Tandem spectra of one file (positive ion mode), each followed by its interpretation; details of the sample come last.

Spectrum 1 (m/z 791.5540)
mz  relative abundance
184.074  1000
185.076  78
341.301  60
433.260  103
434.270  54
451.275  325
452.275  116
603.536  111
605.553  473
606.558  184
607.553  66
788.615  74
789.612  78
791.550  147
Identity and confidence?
No annotation. It comes off at 7.6 min.

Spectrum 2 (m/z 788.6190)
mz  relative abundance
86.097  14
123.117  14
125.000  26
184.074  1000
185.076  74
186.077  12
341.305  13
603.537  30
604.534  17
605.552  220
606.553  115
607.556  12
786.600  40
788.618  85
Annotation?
Fragments are those of a phosphatidylcholine. Mass fits PC 36:1, C44H86NO8P, as [M+H]+. It comes off at 8.0 min.

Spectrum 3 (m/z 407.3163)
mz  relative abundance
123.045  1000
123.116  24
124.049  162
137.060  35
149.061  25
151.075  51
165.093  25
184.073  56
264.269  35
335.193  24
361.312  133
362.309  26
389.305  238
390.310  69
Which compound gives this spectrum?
C25H43O4+; most likely C25H42O4 as [M+H]+. No structure assigned. It comes off at 8.2 min.

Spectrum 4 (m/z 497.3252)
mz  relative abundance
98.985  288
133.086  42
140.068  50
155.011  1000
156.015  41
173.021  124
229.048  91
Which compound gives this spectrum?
[M+H]+ of LPG O-18:1, C24H49O8P. It comes off at 8.6 min.

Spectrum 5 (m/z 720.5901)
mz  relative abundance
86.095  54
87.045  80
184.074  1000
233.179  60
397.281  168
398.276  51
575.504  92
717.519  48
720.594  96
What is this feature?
Level 3: PC O-32:0 | C40H82NO7P | [M+H]+. It comes off at 10.0 min.

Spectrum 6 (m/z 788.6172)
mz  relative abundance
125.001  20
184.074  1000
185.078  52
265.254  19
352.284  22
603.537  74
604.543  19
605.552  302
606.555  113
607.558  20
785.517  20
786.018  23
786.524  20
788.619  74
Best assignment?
Lipid: PC 36:1 (C44H86NO8P, [M+H]+). Only the total of carbons and double bonds is known. It comes off at 10.2 min.

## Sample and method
Species: Rattus norvegicus
Instrument: impact
Material: cecal content
Method: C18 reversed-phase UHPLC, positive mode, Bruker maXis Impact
Keywords: GNPS, Metabolomics
Accession: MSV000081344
